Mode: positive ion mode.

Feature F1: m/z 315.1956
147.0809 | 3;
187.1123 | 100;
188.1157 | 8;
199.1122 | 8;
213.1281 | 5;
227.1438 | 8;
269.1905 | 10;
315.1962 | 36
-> C20H26O3, seen as [M+H]+. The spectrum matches 1,4a-dimethyl-9-oxo-7-propan-2-yl-3,4,10,10a-tetrahydro-2H-phenanthrene-1-carboxylic acid, CC(C)c1ccc2c(c1)C(=O)CC1C(C)(C(=O)O)CCCC21C (MSI level 2). tR 27.0 min.
Annotated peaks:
147.0809 = C10H11O+
187.1123 = C13H15O+
199.1122 = C14H15O+
213.1281 = C15H17O+
227.1438 = C16H19O+ loss of C4H8O2
269.1905 = C19H25O+ loss of CH2O2
315.1962 = precursor

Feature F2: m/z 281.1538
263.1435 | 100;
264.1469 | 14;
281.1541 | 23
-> C19H21O2+; most likely C19H20O2 as [M+H]+. No structure assigned. (p = 0.98). tR 28.0 min.
Annotated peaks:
263.1435 = C19H19O+ loss of H2O
281.1541 = precursor

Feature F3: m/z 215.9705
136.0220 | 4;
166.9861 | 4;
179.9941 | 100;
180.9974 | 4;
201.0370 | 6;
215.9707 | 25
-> C8H7ClNS2+; most likely C8H6ClNS2 as [M+H]+. No structure assigned. (p = 0.99). tR 24.1 min.
Annotated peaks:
179.9941 = C8H6NS2+ loss of HCl
215.9707 = precursor
Chance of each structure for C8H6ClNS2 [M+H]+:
2-(chloromethylsulfanyl)-1,3-benzothiazole, ClCSc1nc2ccccc2s1, p=28%
3-(chloromethyl)-1,3-benzothiazole-2-thione, S=c1sc2ccccc2n1CCl, p=9%
other, p=63%

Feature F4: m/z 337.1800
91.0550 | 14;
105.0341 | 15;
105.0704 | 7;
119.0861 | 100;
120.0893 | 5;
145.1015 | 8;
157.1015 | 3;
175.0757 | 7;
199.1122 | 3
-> Best ion formula, uncertain: C22H25O3+. (p = 0.81). tR 27.7 min.
Annotated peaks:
91.0550 = C7H7+
105.0341 = C7H5O+
105.0704 = C8H9+
119.0861 = C9H11+
145.1015 = C11H13+
175.0757 = C11H11O2+

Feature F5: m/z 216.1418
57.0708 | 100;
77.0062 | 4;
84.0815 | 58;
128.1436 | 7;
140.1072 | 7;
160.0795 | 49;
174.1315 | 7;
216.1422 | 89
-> C11H22NOS+; most likely C11H21NOS as [M+H]+. No structure assigned. (p = 0.98). tR 27.5 min.
Annotated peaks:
57.0708 = C4H9+
77.0062 = C2H5OS+
84.0815 = C5H10N+
128.1436 = C8H18N+ loss of C3H4OS
140.1072 = C8H14NO+ loss of C3H8S
160.0795 = C7H14NOS+ loss of C4H8
174.1315 = C9H20NS+ loss of C2H2O
216.1422 = precursor

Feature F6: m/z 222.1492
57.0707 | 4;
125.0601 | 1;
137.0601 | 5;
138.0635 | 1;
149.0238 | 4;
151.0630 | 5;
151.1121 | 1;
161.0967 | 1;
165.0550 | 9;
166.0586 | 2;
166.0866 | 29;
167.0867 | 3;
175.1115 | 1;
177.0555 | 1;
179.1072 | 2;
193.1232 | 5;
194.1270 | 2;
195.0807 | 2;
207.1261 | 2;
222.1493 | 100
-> Composition C13H20NO2+; not identified further. (p = 0.99). tR 28.1 min.
Annotated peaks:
57.0707 = C4H9+
137.0601 = C8H9O2+ loss of C5H11N
151.0630 = C8H9NO2+•
151.1121 = C10H15O+ loss of C3H5NO
166.0866 = C9H12NO2+ loss of C4H8
179.1072 = C11H15O2+ loss of C2H5N
193.1232 = C12H17O2+ loss of CH3N
222.1493 = precursor

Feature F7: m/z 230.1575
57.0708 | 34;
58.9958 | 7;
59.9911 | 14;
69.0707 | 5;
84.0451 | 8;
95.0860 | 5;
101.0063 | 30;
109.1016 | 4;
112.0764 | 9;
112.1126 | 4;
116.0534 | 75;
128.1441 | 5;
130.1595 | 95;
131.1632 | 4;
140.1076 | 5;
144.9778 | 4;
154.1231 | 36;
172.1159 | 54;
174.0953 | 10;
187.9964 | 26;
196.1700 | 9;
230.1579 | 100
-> C12H24NOS+; most likely C12H23NOS as [M+H]+. No structure assigned. (p = 0.99). tR 24.1 min.
Annotated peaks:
57.0708 = C4H9+
58.9958 = C2H3S+
59.9911 = CH2NS+
69.0707 = C5H9+
84.0451 = C4H6NO+
95.0860 = C7H11+
101.0063 = C4H5OS+
109.1016 = C8H13+
112.0764 = C6H10NO+
116.0534 = C5H10NS+
128.1441 = C8H18N+
130.1595 = C8H20N+ loss of C4H4OS
140.1076 = C8H14NO+ loss of C4H10S
154.1231 = C9H16NO+ loss of C3H8S
172.1159 = C9H18NS+ loss of C3H6O
174.0953 = C8H16NOS+ loss of C4H8
196.1700 = C12H22NO+ loss of H2S
230.1579 = precursor
Chance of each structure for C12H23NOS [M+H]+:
CCCCN(CCCC)C(=S)CC(C)=O (in silico), p=19%
other, p=81%

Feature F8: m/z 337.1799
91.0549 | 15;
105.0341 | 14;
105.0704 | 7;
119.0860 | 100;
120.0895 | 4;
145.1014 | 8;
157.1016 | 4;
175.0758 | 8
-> Best ion formula, uncertain: C22H25O3+. (p = 0.81). tR 27.4 min.
Annotated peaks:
91.0549 = C7H7+
105.0341 = C7H5O+
105.0704 = C8H9+
119.0860 = C9H11+
145.1014 = C11H13+
157.1016 = C12H13+
175.0758 = C11H11O2+

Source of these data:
Source given for the study: environmental samples
Study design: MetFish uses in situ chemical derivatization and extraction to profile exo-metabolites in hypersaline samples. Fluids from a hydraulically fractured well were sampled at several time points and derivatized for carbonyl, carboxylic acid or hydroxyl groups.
Method: hydroxyl derivatization
Study: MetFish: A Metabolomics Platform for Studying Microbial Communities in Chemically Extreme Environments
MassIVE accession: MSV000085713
